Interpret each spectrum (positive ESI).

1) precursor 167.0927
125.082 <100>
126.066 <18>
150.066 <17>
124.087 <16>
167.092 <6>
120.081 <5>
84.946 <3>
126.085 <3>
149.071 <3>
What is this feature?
Fragments: 126.066 C5H8N3O+, 125.082 C5H9N4+. The ion is C7H11N4O+. (p = 0.95). Observed at 6.5 min.

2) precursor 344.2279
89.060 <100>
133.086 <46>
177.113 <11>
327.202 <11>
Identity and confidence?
Fragment formulas: 327.202 C14H31O8+, 177.113 C8H17O4+, 133.086 C6H13O3+, 89.060 C4H9O2+. C14H30O8, seen as [M+NH4]+; assigned to heptaethylene glycol, OCCOCCOCCOCCOCCOCCOCCO. Likely class: Organooxygen compounds. (p = 0.95). Observed at 6.3 min.
Structure candidates for C14H30O8 [M+NH4]+, most likely first: heptaethylene glycol, OCCOCCOCCOCCOCCOCCOCCO (95%); something else (5%)

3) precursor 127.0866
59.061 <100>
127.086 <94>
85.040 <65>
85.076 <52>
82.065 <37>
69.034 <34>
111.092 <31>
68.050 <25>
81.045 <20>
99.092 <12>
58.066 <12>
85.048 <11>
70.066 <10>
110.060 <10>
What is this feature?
Likely formula C6H10N2O ([M+H]+, ion C6H11N2O+). (p = 0.73). Observed at 6.9 min.
Structure candidates for C6H10N2O [M+H]+, most likely first: 2-methyl-1,4,5,6-tetrahydro-1,3-diazepin-7-one, CC1=NCCCC(=O)N1 (6%); 6-methyl-2-methylidene-1,3-diazinan-4-one, C=C1NC(=O)CC(C)N1 (4%); something else (90%)

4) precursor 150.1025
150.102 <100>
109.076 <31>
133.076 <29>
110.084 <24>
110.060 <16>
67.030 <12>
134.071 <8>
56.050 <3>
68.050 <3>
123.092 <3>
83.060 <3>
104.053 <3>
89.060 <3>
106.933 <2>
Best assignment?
The ion is C8H12N3+. (p = 0.99). Observed at 7.2 min.

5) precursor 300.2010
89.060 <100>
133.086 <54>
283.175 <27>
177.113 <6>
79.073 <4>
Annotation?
Fragments: 133.086 C6H13O3+, 89.060 C4H9O2+. C12H26O7, seen as [M+NH4]+; assigned to Hexaethylene glycol, OCCOCCOCCOCCOCCOCCO. Likely class: Organooxygen compounds. (p = 0.94). Observed at 6.1 min.
Structure candidates for C12H26O7 [M+NH4]+, most likely first: Hexaethylene glycol, OCCOCCOCCOCCOCCOCCO (94%); something else (6%)

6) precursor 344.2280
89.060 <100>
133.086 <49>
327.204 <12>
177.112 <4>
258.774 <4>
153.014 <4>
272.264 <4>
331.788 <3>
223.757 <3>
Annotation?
C14H30O8, seen as [M+NH4]+; assigned to heptaethylene glycol, OCCOCCOCCOCCOCCOCCOCCO. Likely class: Organooxygen compounds. (p = 0.94). Observed at 6.4 min.
Structure candidates for C14H30O8 [M+NH4]+, most likely first: heptaethylene glycol, OCCOCCOCCOCCOCCOCCOCCO (94%); something else (6%)

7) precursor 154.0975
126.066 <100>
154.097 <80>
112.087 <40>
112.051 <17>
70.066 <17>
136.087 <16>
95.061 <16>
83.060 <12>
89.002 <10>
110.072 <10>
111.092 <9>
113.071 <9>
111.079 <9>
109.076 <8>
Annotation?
Main product ions: 126.066 C5H8N3O+, 112.087 C5H10N3+. Likely formula C7H11N3O ([M+H]+, ion C7H12N3O+). (p = 0.82). Observed at 6.1 min.
Structure candidates for C7H11N3O [M+H]+, most likely first: N-Acetylhistamine, CC(=O)NCCc1c[nH]cn1 (23%); something else (77%)

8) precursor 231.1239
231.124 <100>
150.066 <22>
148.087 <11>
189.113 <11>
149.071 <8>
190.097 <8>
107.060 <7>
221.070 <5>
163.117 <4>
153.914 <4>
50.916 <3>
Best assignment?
Fragment formulas: 190.097 C10H12N3O+, 189.113 C10H13N4+, 150.066 C7H8N3O+, 149.071 C8H9N2O+, 148.087 C8H10N3+, 107.060 C6H7N2+. The ion is C12H15N4O+. (p = 1.00). Observed at 6.9 min.

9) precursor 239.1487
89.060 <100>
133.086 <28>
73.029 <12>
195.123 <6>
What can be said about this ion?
Fragments: 195.123 C8H19O5+, 133.086 C6H13O3+, 89.060 C4H9O2+, 73.029 C3H5O2+. The ion is C10H23O6+. Likely class: Organooxygen compounds. May be an in-source fragment. (p = 0.99). Observed at 6.0 min.

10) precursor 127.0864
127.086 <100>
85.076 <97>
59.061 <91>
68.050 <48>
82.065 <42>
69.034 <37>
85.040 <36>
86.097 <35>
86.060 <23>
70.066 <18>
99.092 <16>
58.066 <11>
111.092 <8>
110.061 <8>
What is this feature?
Peaks explained: 85.076 C4H9N2+, 59.061 C2H7N2+. The ion is C6H11N2O+. (p = 1.00). Observed at 7.3 min.

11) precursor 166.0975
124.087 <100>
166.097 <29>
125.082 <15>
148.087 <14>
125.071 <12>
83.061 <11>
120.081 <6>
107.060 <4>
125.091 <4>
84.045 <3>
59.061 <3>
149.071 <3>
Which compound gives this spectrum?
Main product ions: 148.087 C8H10N3+, 124.087 C6H10N3+. Likely formula C8H11N3O ([M+H]+, ion C8H12N3O+). (p = 0.89). Observed at 7.1 min.
Structure candidates for C8H11N3O [M+H]+, most likely first: N-(2,5-dimethylpyrimidin-4-yl)acetamide, CC(=O)Nc1nc(C)ncc1C (in silico) (9%); CC(=O)Nc1cnc(C)nc1C (in silico) (4%); CC(=O)Nc1nc(C)cnc1C (in silico) (4%); something else (83%)

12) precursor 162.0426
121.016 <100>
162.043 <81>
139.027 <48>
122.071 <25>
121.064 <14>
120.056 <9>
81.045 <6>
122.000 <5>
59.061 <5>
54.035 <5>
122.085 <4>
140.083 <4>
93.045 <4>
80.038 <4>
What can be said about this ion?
The ion is C6H9KN3+. This ion alone may not settle the call. (p = 0.93). Observed at 6.9 min.

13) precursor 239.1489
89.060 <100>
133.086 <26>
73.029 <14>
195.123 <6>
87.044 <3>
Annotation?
Peaks explained: 195.123 C8H19O5+, 133.086 C6H13O3+, 89.060 C4H9O2+, 73.029 C3H5O2+. The ion is C10H23O6+. Likely class: Organooxygen compounds. May be an in-source fragment. (p = 1.00). Observed at 6.4 min.

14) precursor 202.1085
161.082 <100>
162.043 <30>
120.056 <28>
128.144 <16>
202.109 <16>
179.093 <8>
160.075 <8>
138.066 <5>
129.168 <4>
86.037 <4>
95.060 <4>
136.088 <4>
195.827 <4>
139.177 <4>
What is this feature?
Fragment formulas: 161.082 C8H9N4+, 120.056 C6H6N3+, 95.060 C5H7N2+. The ion is C10H12N5+. (p = 0.99). Observed at 6.4 min.

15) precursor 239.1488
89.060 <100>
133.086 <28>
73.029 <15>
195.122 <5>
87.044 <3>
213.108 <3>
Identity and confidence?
Fragments: 133.086 C6H13O3+, 89.060 C4H9O2+. The ion is C10H23O6+. Likely class: Organooxygen compounds. May be an in-source fragment. (p = 1.00). Observed at 6.5 min.

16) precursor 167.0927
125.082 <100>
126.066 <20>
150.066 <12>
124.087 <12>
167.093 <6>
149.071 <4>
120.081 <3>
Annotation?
Main product ions: 126.066 C5H8N3O+, 125.082 C5H9N4+. The ion is C7H11N4O+. (p = 0.96). Observed at 6.8 min.

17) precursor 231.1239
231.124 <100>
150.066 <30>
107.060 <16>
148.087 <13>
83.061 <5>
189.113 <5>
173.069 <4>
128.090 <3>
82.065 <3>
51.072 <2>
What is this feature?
Main product ions: 189.113 C10H13N4+, 150.066 C7H8N3O+, 148.087 C8H10N3+, 107.060 C6H7N2+, 83.061 C4H7N2+, 82.065 C5H8N+. Likely formula C12H14N4O ([M+H]+, ion C12H15N4O+). (p = 0.89). Observed at 6.6 min.
Structure candidates for C12H14N4O [M+H]+, most likely first: Cc1cc(-n2c(C)nc(C)cc2=O)nc(C)n1 (in silico) (6%); Cc1cc(N2N=C(C3CC3)CC2=O)nc(C)n1 (4%); something else (90%)

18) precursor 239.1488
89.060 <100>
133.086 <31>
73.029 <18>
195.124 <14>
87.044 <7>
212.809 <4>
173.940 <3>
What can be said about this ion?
Peaks explained: 195.124 C8H19O5+, 133.086 C6H13O3+, 89.060 C4H9O2+, 73.029 C3H5O2+. The ion is C10H23O6+. Likely class: Organooxygen compounds. May be an in-source fragment. (p = 1.00). Observed at 6.7 min.

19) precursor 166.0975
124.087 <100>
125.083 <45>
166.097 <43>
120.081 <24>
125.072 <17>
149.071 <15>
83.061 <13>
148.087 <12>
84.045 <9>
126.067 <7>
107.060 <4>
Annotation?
Assigned ions: 149.071 C8H9N2O+, 125.072 C6H9N2O+, 124.087 C6H10N3+. The ion is C8H12N3O+. (p = 0.99). Observed at 6.1 min.

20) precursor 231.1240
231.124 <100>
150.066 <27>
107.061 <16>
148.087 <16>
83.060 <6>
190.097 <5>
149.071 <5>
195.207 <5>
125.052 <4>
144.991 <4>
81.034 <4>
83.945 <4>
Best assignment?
Fragments: 190.097 C10H12N3O+, 150.066 C7H8N3O+, 149.071 C8H9N2O+, 148.087 C8H10N3+, 107.061 C6H7N2+, 83.060 C4H7N2+. Best ion formula, uncertain: C12H15N4O+. (p = 0.67). Observed at 6.2 min.

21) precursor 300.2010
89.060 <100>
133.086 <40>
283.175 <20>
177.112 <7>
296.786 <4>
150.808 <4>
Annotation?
Assigned ions: 283.175 C12H27O7+, 133.086 C6H13O3+, 89.060 C4H9O2+. C12H26O7, seen as [M+NH4]+; assigned to Hexaethylene glycol, OCCOCCOCCOCCOCCOCCO. Likely class: Organooxygen compounds. (p = 0.93). Observed at 6.3 min.
Structure candidates for C12H26O7 [M+NH4]+, most likely first: Hexaethylene glycol, OCCOCCOCCOCCOCCOCCO (93%); something else (7%)

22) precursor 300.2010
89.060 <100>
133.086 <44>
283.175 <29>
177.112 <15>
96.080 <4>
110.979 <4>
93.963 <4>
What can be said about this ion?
Peaks explained: 283.175 C12H27O7+, 133.086 C6H13O3+, 89.060 C4H9O2+. C12H26O7, seen as [M+NH4]+; assigned to Hexaethylene glycol, OCCOCCOCCOCCOCCOCCO. Likely class: Organooxygen compounds. (p = 0.94). Observed at 6.5 min.
Structure candidates for C12H26O7 [M+NH4]+, most likely first: Hexaethylene glycol, OCCOCCOCCOCCOCCOCCO (94%); something else (6%)

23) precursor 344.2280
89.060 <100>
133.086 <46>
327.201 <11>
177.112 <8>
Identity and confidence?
Assigned ions: 133.086 C6H13O3+, 89.060 C4H9O2+. C14H30O8, seen as [M+NH4]+; assigned to heptaethylene glycol, OCCOCCOCCOCCOCCOCCOCCO. Likely class: Organooxygen compounds. (p = 0.96). Observed at 6.1 min.
Structure candidates for C14H30O8 [M+NH4]+, most likely first: heptaethylene glycol, OCCOCCOCCOCCOCCOCCOCCO (96%); something else (4%)

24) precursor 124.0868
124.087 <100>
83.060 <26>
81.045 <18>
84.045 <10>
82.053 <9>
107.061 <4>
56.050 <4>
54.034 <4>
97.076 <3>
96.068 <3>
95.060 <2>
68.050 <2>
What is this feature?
The ion is C6H10N3+. (p = 1.00). Observed at 6.5 min.

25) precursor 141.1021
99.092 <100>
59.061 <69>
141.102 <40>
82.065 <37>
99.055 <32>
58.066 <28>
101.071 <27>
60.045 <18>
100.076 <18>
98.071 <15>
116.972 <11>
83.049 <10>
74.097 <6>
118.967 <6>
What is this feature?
Main product ions: 101.071 C4H9N2O+, 99.092 C5H11N2+, 99.055 C4H7N2O+, 82.065 C5H8N+, 59.061 C2H7N2+, 58.066 C3H8N+. The ion is C7H13N2O+. (p = 1.00). Observed at 7.1 min.

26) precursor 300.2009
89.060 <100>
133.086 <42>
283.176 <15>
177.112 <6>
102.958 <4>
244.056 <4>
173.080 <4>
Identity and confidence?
Fragments: 283.176 C12H27O7+, 133.086 C6H13O3+, 89.060 C4H9O2+. C12H26O7, seen as [M+NH4]+; assigned to Hexaethylene glycol, OCCOCCOCCOCCOCCOCCO. Likely class: Organooxygen compounds. (p = 0.93). Observed at 6.6 min.
Structure candidates for C12H26O7 [M+NH4]+, most likely first: Hexaethylene glycol, OCCOCCOCCOCCOCCOCCO (93%); something else (7%)

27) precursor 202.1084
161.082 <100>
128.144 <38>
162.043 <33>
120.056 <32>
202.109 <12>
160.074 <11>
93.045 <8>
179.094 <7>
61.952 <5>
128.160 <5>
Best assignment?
Fragment formulas: 161.082 C8H9N4+, 120.056 C6H6N3+. The ion is C10H12N5+. (p = 0.99). Observed at 6.2 min.

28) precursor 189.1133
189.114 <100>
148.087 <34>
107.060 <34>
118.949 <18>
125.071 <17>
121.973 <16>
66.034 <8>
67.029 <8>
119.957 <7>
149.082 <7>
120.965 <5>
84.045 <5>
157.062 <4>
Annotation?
Fragment formulas: 148.087 C8H10N3+, 107.060 C6H7N2+, 66.034 C4H4N+. The ion is C10H13N4+. (p = 0.98). Observed at 6.5 min.

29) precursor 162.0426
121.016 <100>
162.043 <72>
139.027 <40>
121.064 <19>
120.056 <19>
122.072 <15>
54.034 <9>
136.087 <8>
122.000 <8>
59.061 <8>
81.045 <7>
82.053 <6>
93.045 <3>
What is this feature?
The ion is C6H9KN3+. This ion alone may not settle the call. (p = 0.97). Observed at 6.5 min.

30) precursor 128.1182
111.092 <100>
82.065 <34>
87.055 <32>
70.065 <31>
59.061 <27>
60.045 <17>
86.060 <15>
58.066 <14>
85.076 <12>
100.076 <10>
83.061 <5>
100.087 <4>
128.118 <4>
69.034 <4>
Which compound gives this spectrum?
Fragments: 111.092 C6H11N2+, 82.065 C5H8N+. The ion is C6H14N3+. (p = 1.00). Observed at 6.3 min.

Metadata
Source given for the study: environmental samples
Acquired on: Q Exactive
Preparation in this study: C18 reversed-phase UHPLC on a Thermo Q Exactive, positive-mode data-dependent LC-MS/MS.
Sample: method: C18 reversed-phase UHPLC, Q Exactive, positive mode
Title: EMP 500 Metabolomics
Tags: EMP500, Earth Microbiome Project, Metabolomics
